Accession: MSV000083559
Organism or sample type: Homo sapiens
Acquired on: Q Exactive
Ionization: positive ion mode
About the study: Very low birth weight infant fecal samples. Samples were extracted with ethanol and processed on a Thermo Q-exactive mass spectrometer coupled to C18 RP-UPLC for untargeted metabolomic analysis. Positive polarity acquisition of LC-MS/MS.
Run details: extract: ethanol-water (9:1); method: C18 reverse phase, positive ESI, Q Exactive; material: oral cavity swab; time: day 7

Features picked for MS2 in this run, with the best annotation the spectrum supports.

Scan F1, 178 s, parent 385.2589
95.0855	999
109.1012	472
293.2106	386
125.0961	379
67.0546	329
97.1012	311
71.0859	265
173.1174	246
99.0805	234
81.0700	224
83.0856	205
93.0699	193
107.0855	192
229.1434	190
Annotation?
Ion formula probably C21H37O6+.
Peak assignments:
  m/z 67.0546 C5H7+
  m/z 71.0859 C5H11+
  m/z 81.0700 C6H9+
  m/z 83.0856 C6H11+
  m/z 93.0699 C7H9+
  m/z 95.0855 C7H11+
  m/z 97.1012 C7H13+
  m/z 99.0805 C6H11O+
  m/z 107.0855 C8H11+
  m/z 109.1012 C8H13+
  m/z 173.1174 C9H17O3+
  m/z 229.1434 C12H21O4+
  m/z 293.2106 C18H29O3+ (loss of C3H8O3)

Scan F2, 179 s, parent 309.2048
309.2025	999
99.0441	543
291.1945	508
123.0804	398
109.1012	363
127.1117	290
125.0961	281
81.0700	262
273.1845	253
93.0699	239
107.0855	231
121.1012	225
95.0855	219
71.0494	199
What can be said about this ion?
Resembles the [M+H-H2O]+ spectrum of FA 18:3;O2 (m/z 293.2111); the precursor differs by +O. Ion formula C18H29O4+. The formula is firmer than the structure.
Peak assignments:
  m/z 71.0494 C4H7O+
  m/z 81.0700 C6H9+
  m/z 93.0699 C7H9+
  m/z 95.0855 C7H11+
  m/z 99.0441 C5H7O2+
  m/z 107.0855 C8H11+
  m/z 109.1012 C8H13+
  m/z 291.1945 C18H27O3+ (loss of H2O)
  m/z 309.2025 C18H29O4+ precursor

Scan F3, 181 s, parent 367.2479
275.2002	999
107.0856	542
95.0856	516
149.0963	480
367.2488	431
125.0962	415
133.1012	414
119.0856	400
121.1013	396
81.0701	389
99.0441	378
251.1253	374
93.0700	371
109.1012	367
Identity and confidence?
The ion is C21H35O5+.
Peak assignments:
  m/z 81.0701 C6H9+
  m/z 93.0700 C7H9+
  m/z 95.0856 C7H11+
  m/z 99.0441 C5H7O2+
  m/z 107.0856 C8H11+
  m/z 109.1012 C8H13+
  m/z 119.0856 C9H11+
  m/z 133.1012 C10H13+
  m/z 149.0963 C10H13O+
  m/z 275.2002 C18H27O2+ (loss of C3H8O3)
  m/z 367.2488 C21H35O5+ precursor

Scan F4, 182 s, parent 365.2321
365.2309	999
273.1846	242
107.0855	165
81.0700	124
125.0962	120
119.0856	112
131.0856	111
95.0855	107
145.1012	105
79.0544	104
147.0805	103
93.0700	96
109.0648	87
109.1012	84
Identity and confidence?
The ion is C21H33O5+.
Peak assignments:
  m/z 79.0544 C6H7+
  m/z 81.0700 C6H9+
  m/z 93.0700 C7H9+
  m/z 95.0855 C7H11+
  m/z 107.0855 C8H11+
  m/z 109.0648 C7H9O+
  m/z 109.1012 C8H13+
  m/z 119.0856 C9H11+
  m/z 131.0856 C10H11+
  m/z 145.1012 C11H13+
  m/z 147.0805 C10H11O+
  m/z 273.1846 C18H25O2+ (loss of C3H8O3)
  m/z 365.2309 C21H33O5+ precursor

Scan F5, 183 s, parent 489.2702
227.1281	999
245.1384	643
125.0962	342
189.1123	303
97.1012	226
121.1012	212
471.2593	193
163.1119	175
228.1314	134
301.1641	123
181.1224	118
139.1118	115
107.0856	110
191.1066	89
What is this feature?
The ion is C24H41O10+.
Peak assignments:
  m/z 97.1012 C7H13+
  m/z 107.0856 C8H11+
  m/z 139.1118 C9H15O+
  m/z 163.1119 C11H15O+
  m/z 181.1224 C11H17O2+
  m/z 189.1123 C9H17O4+
  m/z 191.1066 C12H15O2+
  m/z 227.1281 C12H19O4+
  m/z 245.1384 C12H21O5+
  m/z 301.1641 C15H25O6+
  m/z 471.2593 C24H39O9+ (loss of H2O)

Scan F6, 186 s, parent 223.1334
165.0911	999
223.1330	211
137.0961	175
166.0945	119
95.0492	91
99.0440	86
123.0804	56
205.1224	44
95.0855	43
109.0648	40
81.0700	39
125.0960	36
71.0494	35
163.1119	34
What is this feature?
Ion C13H19O3+, likely [M+H]+ of C13H18O3; structure open.
Peak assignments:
  m/z 95.0492 C6H7O+
  m/z 95.0855 C7H11+
  m/z 99.0440 C5H7O2+
  m/z 137.0961 C9H13O+ (loss of C4H6O2)
  m/z 165.0911 C10H13O2+ (loss of C3H6O)
  m/z 205.1224 C13H17O2+ (loss of H2O)
  m/z 223.1330 C13H19O3+ precursor
Ranked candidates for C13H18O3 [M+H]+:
  2,5,7,8-tetramethyl-3,4-dihydrochromene-2,6-diol, Cc1c(C)c2c(c(C)c1O)CCC(C)(O)O2 10%
  other 90%

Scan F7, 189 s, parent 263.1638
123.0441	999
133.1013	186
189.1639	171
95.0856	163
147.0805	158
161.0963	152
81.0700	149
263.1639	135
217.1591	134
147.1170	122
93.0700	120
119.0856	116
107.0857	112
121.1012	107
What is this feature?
The ion is C16H23O3+.
Peak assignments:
  m/z 81.0700 C6H9+
  m/z 93.0700 C7H9+
  m/z 95.0856 C7H11+
  m/z 107.0857 C8H11+
  m/z 119.0856 C9H11+
  m/z 123.0441 C7H7O2+
  m/z 133.1013 C10H13+
  m/z 147.0805 C10H11O+
  m/z 147.1170 C11H15+
  m/z 161.0963 C11H13O+
  m/z 189.1639 C14H21+ (loss of C2H2O3)
  m/z 217.1591 C15H21O+ (loss of CH2O2)
  m/z 263.1639 C16H23O3+ precursor

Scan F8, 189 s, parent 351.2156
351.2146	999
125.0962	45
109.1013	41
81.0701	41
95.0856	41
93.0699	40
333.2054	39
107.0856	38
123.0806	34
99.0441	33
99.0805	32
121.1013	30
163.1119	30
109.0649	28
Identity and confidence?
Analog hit: FA 18:3;O2 | [M+H-H2O]+ | delta +58.0055 | +C2H2O2. That gives C20H31O5+. The link is tentative.
Peak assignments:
  m/z 81.0701 C6H9+
  m/z 93.0699 C7H9+
  m/z 95.0856 C7H11+
  m/z 107.0856 C8H11+
  m/z 109.0649 C7H9O+
  m/z 109.1013 C8H13+
  m/z 163.1119 C11H15O+
  m/z 333.2054 C20H29O4+ (loss of H2O)
  m/z 351.2146 C20H31O5+ precursor

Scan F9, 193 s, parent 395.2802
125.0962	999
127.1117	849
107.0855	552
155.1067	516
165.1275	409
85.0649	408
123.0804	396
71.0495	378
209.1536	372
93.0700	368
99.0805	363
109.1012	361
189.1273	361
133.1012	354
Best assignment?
The ion is C23H39O5+.
Peak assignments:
  m/z 71.0495 C4H7O+
  m/z 85.0649 C5H9O+
  m/z 93.0700 C7H9+
  m/z 99.0805 C6H11O+
  m/z 107.0855 C8H11+
  m/z 109.1012 C8H13+
  m/z 127.1117 C8H15O+
  m/z 133.1012 C10H13+
  m/z 155.1067 C9H15O2+
  m/z 165.1275 C11H17O+
  m/z 189.1273 C13H17O+
  m/z 209.1536 C13H21O2+

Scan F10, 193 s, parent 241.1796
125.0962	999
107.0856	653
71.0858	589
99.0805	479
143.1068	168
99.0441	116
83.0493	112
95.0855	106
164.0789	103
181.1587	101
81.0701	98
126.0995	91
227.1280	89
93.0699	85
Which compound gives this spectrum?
Ion C14H25O3+, likely [M+H]+ of C14H24O3; structure open.
Peak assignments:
  m/z 71.0858 C5H11+
  m/z 81.0701 C6H9+
  m/z 83.0493 C5H7O+
  m/z 93.0699 C7H9+
  m/z 95.0855 C7H11+
  m/z 99.0441 C5H7O2+
  m/z 99.0805 C6H11O+
  m/z 107.0856 C8H11+
  m/z 143.1068 C8H15O2+ (loss of C6H10O)
  m/z 181.1587 C12H21O+ (loss of C2H4O2)

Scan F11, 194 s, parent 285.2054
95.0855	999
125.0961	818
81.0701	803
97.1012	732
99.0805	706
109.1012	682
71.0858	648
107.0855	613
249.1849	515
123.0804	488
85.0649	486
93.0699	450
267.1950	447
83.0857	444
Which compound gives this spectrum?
The ion is C16H29O4+.
Peak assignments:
  m/z 71.0858 C5H11+
  m/z 81.0701 C6H9+
  m/z 83.0857 C6H11+
  m/z 85.0649 C5H9O+
  m/z 93.0699 C7H9+
  m/z 95.0855 C7H11+
  m/z 97.1012 C7H13+
  m/z 99.0805 C6H11O+
  m/z 107.0855 C8H11+
  m/z 109.1012 C8H13+
  m/z 249.1849 C16H25O2+ (loss of 2 H2O)
  m/z 267.1950 C16H27O3+ (loss of H2O)

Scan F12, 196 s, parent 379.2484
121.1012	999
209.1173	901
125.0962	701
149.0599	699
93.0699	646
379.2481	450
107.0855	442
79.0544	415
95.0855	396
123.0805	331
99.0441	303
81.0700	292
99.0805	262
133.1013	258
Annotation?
The ion is C22H35O5+.
Peak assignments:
  m/z 79.0544 C6H7+
  m/z 81.0700 C6H9+
  m/z 93.0699 C7H9+
  m/z 95.0855 C7H11+
  m/z 99.0441 C5H7O2+
  m/z 99.0805 C6H11O+
  m/z 107.0855 C8H11+
  m/z 133.1013 C10H13+
  m/z 149.0599 C9H9O2+
  m/z 209.1173 C12H17O3+
  m/z 379.2481 C22H35O5+ precursor

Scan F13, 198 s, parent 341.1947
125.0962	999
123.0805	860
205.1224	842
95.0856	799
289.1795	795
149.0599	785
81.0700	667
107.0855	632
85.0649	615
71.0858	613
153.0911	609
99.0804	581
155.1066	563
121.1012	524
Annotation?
The ion is C18H29O6+.
Peak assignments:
  m/z 71.0858 C5H11+
  m/z 81.0700 C6H9+
  m/z 85.0649 C5H9O+
  m/z 95.0856 C7H11+
  m/z 99.0804 C6H11O+
  m/z 107.0855 C8H11+
  m/z 149.0599 C9H9O2+
  m/z 153.0911 C9H13O2+
  m/z 155.1066 C9H15O2+
  m/z 205.1224 C13H17O2+

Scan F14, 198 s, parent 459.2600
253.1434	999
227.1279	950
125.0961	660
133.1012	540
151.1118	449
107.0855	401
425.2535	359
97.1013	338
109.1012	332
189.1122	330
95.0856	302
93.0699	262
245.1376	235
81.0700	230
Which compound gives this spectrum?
The ion is C23H39O9+.
Peak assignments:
  m/z 81.0700 C6H9+
  m/z 93.0699 C7H9+
  m/z 95.0856 C7H11+
  m/z 97.1013 C7H13+
  m/z 107.0855 C8H11+
  m/z 109.1012 C8H13+
  m/z 133.1012 C10H13+
  m/z 151.1118 C10H15O+
  m/z 189.1122 C9H17O4+
  m/z 227.1279 C12H19O4+
  m/z 245.1376 C12H21O5+
  m/z 253.1434 C14H21O4+

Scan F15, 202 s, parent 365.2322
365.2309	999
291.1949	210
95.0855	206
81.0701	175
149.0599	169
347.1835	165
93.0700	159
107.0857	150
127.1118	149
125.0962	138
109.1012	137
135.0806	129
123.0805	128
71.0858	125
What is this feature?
Ion formula probably C21H33O5+.
Peak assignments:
  m/z 71.0858 C5H11+
  m/z 81.0701 C6H9+
  m/z 93.0700 C7H9+
  m/z 95.0855 C7H11+
  m/z 107.0857 C8H11+
  m/z 109.1012 C8H13+
  m/z 127.1118 C8H15O+
  m/z 135.0806 C9H11O+
  m/z 149.0599 C9H9O2+
  m/z 291.1949 C18H27O3+ (loss of C3H6O2)
  m/z 365.2309 C21H33O5+ precursor

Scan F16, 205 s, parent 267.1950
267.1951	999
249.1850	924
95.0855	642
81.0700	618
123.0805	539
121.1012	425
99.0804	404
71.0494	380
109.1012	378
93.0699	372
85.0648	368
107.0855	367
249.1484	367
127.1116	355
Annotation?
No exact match. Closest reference: FA 18:3;O2 ([M+H-H2O]+ 293.2111), shifted by -26.0157 (-C2H2). That gives C16H27O3+. Treat the relationship as a lead only.
Peak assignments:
  m/z 71.0494 C4H7O+
  m/z 81.0700 C6H9+
  m/z 85.0648 C5H9O+
  m/z 93.0699 C7H9+
  m/z 95.0855 C7H11+
  m/z 99.0804 C6H11O+
  m/z 107.0855 C8H11+
  m/z 109.1012 C8H13+
  m/z 249.1850 C16H25O2+ (loss of H2O)
  m/z 267.1951 C16H27O3+ precursor

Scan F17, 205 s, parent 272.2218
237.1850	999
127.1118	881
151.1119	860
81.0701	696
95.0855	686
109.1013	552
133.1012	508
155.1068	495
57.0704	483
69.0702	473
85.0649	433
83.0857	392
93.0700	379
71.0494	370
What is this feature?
The ion is C15H30NO3+.
Peak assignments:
  m/z 57.0704 C4H9+
  m/z 69.0702 C5H9+
  m/z 71.0494 C4H7O+
  m/z 81.0701 C6H9+
  m/z 83.0857 C6H11+
  m/z 85.0649 C5H9O+
  m/z 93.0700 C7H9+
  m/z 95.0855 C7H11+
  m/z 109.1013 C8H13+
  m/z 127.1118 C8H15O+
  m/z 133.1012 C10H13+
  m/z 155.1068 C9H15O2+
  m/z 237.1850 C15H25O2+ (loss of H2O + NH3)

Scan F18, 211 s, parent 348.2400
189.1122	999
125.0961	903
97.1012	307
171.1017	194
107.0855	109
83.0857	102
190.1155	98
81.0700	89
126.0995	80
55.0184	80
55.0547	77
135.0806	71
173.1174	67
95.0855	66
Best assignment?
Ion C17H34NO6+, likely [M+NH4]+ of C17H30O6; structure open.
Peak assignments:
  m/z 55.0184 C3H3O+
  m/z 55.0547 C4H7+
  m/z 81.0700 C6H9+
  m/z 83.0857 C6H11+
  m/z 95.0855 C7H11+
  m/z 97.1012 C7H13+
  m/z 107.0855 C8H11+
  m/z 135.0806 C9H11O+
  m/z 171.1017 C9H15O3+
  m/z 173.1174 C9H17O3+
  m/z 189.1122 C9H17O4+

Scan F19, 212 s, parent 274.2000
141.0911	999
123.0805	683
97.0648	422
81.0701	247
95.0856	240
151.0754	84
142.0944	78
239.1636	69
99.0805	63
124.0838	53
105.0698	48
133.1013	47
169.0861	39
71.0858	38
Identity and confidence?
Ion C14H28NO4+, likely [M+NH4]+ of C14H24O4; structure open.
Peak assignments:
  m/z 81.0701 C6H9+
  m/z 95.0856 C7H11+
  m/z 97.0648 C6H9O+
  m/z 99.0805 C6H11O+
  m/z 105.0698 C8H9+
  m/z 133.1013 C10H13+
  m/z 141.0911 C8H13O2+
  m/z 239.1636 C14H23O3+ (loss of H2O + NH3)

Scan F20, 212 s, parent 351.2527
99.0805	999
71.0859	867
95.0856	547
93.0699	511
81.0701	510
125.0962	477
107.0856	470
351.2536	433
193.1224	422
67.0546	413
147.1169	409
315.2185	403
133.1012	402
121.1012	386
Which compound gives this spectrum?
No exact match. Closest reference: FA 18:3;O ([M+H]+ 295.2268), shifted by +56.0262 (+C3H4O). Formula C21H34O4, [M+H]+. The scaffold is a hypothesis.
Peak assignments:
  m/z 67.0546 C5H7+
  m/z 71.0859 C5H11+
  m/z 81.0701 C6H9+
  m/z 93.0699 C7H9+
  m/z 95.0856 C7H11+
  m/z 99.0805 C6H11O+
  m/z 107.0856 C8H11+
  m/z 133.1012 C10H13+
  m/z 147.1169 C11H15+
  m/z 193.1224 C12H17O2+
  m/z 351.2536 C21H35O4+ precursor

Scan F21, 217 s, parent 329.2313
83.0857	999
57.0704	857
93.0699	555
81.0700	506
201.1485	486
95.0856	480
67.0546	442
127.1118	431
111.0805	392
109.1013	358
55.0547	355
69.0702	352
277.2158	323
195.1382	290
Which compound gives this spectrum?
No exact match. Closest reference: FA 18:2;O ([M+H]+ 297.2424), shifted by +31.9898 (+O2). So [M+H]+ of C18H32O5. The scaffold is a hypothesis.
Peak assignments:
  m/z 55.0547 C4H7+
  m/z 57.0704 C4H9+
  m/z 67.0546 C5H7+
  m/z 69.0702 C5H9+
  m/z 81.0700 C6H9+
  m/z 83.0857 C6H11+
  m/z 93.0699 C7H9+
  m/z 95.0856 C7H11+
  m/z 109.1013 C8H13+
  m/z 111.0805 C7H11O+
  m/z 195.1382 C12H19O2+

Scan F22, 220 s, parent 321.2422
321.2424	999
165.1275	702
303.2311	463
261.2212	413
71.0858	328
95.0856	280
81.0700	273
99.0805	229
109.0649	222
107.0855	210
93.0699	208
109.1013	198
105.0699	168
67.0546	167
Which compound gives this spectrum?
Level 3: related to the [M+H-2H2O]+ ion of 8-hydroxy-8-(3-octyloxiran-2-yl)octanoic acid, CCCCCCCCC1OC1C(O)CCCCCCC(=O)O, with +C2H2O (+42.0106 Da). That gives C20H33O3+. The link is tentative.
Peak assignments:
  m/z 67.0546 C5H7+
  m/z 71.0858 C5H11+
  m/z 81.0700 C6H9+
  m/z 93.0699 C7H9+
  m/z 95.0856 C7H11+
  m/z 99.0805 C6H11O+
  m/z 105.0699 C8H9+
  m/z 107.0855 C8H11+
  m/z 109.0649 C7H9O+
  m/z 109.1013 C8H13+
  m/z 165.1275 C11H17O+
  m/z 261.2212 C18H29O+ (loss of C2H4O2)
  m/z 303.2311 C20H31O2+ (loss of H2O)
  m/z 321.2424 C20H33O3+ precursor

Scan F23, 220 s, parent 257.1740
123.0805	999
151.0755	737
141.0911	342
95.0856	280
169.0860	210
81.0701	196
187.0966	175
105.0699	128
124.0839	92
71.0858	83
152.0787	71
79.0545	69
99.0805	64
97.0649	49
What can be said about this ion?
Ion C14H25O4+, likely [M+H]+ of C14H24O4; structure open.
Peak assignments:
  m/z 71.0858 C5H11+
  m/z 79.0545 C6H7+
  m/z 81.0701 C6H9+
  m/z 95.0856 C7H11+
  m/z 97.0649 C6H9O+
  m/z 99.0805 C6H11O+
  m/z 105.0699 C8H9+
  m/z 141.0911 C8H13O2+
  m/z 169.0860 C9H13O3+ (loss of C5H12O)
  m/z 187.0966 C9H15O4+ (loss of C5H10)

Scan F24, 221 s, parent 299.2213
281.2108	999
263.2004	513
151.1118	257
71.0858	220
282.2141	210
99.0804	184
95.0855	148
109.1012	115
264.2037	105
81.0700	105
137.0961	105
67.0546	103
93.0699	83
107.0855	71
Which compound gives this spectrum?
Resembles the [M+H-H2O]+ spectrum of FA 18:1;O2 (m/z 297.2424); the precursor differs by +O -CH2. That gives C17H31O4+. The link is tentative.
Peak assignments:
  m/z 67.0546 C5H7+
  m/z 71.0858 C5H11+
  m/z 81.0700 C6H9+
  m/z 93.0699 C7H9+
  m/z 95.0855 C7H11+
  m/z 99.0804 C6H11O+
  m/z 107.0855 C8H11+
  m/z 109.1012 C8H13+
  m/z 137.0961 C9H13O+
  m/z 151.1118 C10H15O+
  m/z 263.2004 C17H27O2+ (loss of 2 H2O)
  m/z 281.2108 C17H29O3+ (loss of H2O)

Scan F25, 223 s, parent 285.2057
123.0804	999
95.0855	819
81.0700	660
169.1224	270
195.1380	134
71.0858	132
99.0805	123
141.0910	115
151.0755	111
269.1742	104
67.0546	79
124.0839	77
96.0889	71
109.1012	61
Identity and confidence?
The ion is C16H29O4+.
Peak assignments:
  m/z 67.0546 C5H7+
  m/z 71.0858 C5H11+
  m/z 81.0700 C6H9+
  m/z 95.0855 C7H11+
  m/z 99.0805 C6H11O+
  m/z 109.1012 C8H13+
  m/z 141.0910 C8H13O2+
  m/z 151.0755 C9H11O2+
  m/z 169.1224 C10H17O2+
  m/z 195.1380 C12H19O2+ (loss of C4H10O2)
  m/z 269.1742 C15H25O4+ (loss of CH4)

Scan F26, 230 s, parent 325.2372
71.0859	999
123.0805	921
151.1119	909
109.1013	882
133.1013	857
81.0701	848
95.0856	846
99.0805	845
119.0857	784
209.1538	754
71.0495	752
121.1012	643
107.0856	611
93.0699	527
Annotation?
Ion formula probably C19H33O4+.
Peak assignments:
  m/z 71.0495 C4H7O+
  m/z 71.0859 C5H11+
  m/z 81.0701 C6H9+
  m/z 93.0699 C7H9+
  m/z 95.0856 C7H11+
  m/z 99.0805 C6H11O+
  m/z 107.0856 C8H11+
  m/z 109.1013 C8H13+
  m/z 119.0857 C9H11+
  m/z 133.1013 C10H13+
  m/z 151.1119 C10H15O+
  m/z 209.1538 C13H21O2+

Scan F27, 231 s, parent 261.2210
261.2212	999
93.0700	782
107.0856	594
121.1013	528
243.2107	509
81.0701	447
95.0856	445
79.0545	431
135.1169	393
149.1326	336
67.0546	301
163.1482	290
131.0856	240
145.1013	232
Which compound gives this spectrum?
The ion is C18H29O+.
Peak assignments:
  m/z 67.0546 C5H7+
  m/z 79.0545 C6H7+
  m/z 81.0701 C6H9+
  m/z 93.0700 C7H9+
  m/z 95.0856 C7H11+
  m/z 107.0856 C8H11+
  m/z 131.0856 C10H11+
  m/z 135.1169 C10H15+
  m/z 145.1013 C11H13+
  m/z 149.1326 C11H17+
  m/z 163.1482 C12H19+ (loss of C6H10O)
  m/z 243.2107 C18H27+ (loss of H2O)
  m/z 261.2212 C18H29O+ precursor

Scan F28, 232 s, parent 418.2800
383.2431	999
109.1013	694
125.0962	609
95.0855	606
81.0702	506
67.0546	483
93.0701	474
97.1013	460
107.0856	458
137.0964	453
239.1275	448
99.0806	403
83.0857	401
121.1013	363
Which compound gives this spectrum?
Ion C21H40NO7+, likely [M+NH4]+ of C21H36O7; structure open.
Peak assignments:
  m/z 67.0546 C5H7+
  m/z 81.0702 C6H9+
  m/z 83.0857 C6H11+
  m/z 93.0701 C7H9+
  m/z 95.0855 C7H11+
  m/z 97.1013 C7H13+
  m/z 99.0806 C6H11O+
  m/z 107.0856 C8H11+
  m/z 109.1013 C8H13+
  m/z 137.0964 C9H13O+
  m/z 383.2431 C21H35O6+ (loss of H2O + NH3)

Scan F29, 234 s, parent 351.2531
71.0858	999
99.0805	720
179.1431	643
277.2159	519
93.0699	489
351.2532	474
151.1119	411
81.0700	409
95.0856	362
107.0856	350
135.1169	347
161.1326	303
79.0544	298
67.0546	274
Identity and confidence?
The ion is C21H35O4+.
Peak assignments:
  m/z 67.0546 C5H7+
  m/z 71.0858 C5H11+
  m/z 79.0544 C6H7+
  m/z 81.0700 C6H9+
  m/z 93.0699 C7H9+
  m/z 95.0856 C7H11+
  m/z 99.0805 C6H11O+
  m/z 107.0856 C8H11+
  m/z 135.1169 C10H15+
  m/z 151.1119 C10H15O+
  m/z 161.1326 C12H17+
  m/z 179.1431 C12H19O+
  m/z 277.2159 C18H29O2+ (loss of C3H6O2)
  m/z 351.2532 C21H35O4+ precursor

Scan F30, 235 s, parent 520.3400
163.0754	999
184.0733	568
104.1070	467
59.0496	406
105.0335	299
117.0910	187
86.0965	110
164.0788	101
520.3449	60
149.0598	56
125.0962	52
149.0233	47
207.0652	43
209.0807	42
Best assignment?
LPC 18:2, C26H50NO7P, [M+H]+; lysophosphatidylcholine by its class-specific fragments. Double-bond position and branching are not determined.
Peak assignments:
  m/z 59.0496 C3H7O+
  m/z 86.0965 C5H12N+
  m/z 104.1070 C5H14NO+
  m/z 105.0335 C7H5O+
  m/z 117.0910 C6H13O2+
  m/z 149.0233 C8H5O3+
  m/z 149.0598 C9H9O2+
  m/z 163.0754 C10H11O2+
  m/z 184.0733 C5H15NO4P+
  m/z 207.0652 C11H11O4+
  m/z 209.0807 C11H13O4+
  m/z 520.3449 C26H51NO7P+ precursor

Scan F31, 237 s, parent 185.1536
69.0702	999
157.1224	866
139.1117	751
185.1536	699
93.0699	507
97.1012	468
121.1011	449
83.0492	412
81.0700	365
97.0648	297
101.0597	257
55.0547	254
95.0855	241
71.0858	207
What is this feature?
The ion is C11H21O2+.
Peak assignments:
  m/z 55.0547 C4H7+
  m/z 69.0702 C5H9+
  m/z 71.0858 C5H11+
  m/z 81.0700 C6H9+
  m/z 83.0492 C5H7O+
  m/z 93.0699 C7H9+ (loss of C4H12O2)
  m/z 95.0855 C7H11+ (loss of C4H10O2)
  m/z 97.0648 C6H9O+ (loss of C5H12O)
  m/z 97.1012 C7H13+ (loss of C4H8O2)
  m/z 101.0597 C5H9O2+ (loss of C6H12)
  m/z 139.1117 C9H15O+ (loss of C2H6O)
  m/z 157.1224 C9H17O2+ (loss of C2H4)
  m/z 185.1536 C11H21O2+ precursor

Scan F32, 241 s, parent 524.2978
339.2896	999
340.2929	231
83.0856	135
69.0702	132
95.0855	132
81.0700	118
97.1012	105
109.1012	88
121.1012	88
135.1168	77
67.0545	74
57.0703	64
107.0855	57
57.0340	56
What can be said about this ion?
The ion is C24H47NO9P+. Likely class: Glycerophospholipids.
Peak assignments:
  m/z 57.0340 C3H5O+
  m/z 57.0703 C4H9+
  m/z 67.0545 C5H7+
  m/z 69.0702 C5H9+
  m/z 81.0700 C6H9+
  m/z 83.0856 C6H11+
  m/z 95.0855 C7H11+
  m/z 97.1012 C7H13+
  m/z 107.0855 C8H11+
  m/z 109.1012 C8H13+
  m/z 135.1168 C10H15+
  m/z 339.2896 C21H39O3+

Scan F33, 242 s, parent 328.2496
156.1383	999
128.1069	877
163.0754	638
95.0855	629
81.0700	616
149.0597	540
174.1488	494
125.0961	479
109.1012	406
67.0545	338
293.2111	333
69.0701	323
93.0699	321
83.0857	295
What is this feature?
The ion is C18H34NO4+.
Peak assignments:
  m/z 67.0545 C5H7+
  m/z 69.0701 C5H9+
  m/z 81.0700 C6H9+
  m/z 83.0857 C6H11+
  m/z 93.0699 C7H9+
  m/z 95.0855 C7H11+
  m/z 109.1012 C8H13+
  m/z 149.0597 C9H9O2+
  m/z 156.1383 C9H18NO+
  m/z 163.0754 C10H11O2+
  m/z 174.1488 C9H20NO2+
  m/z 293.2111 C18H29O3+ (loss of H2O + NH3)
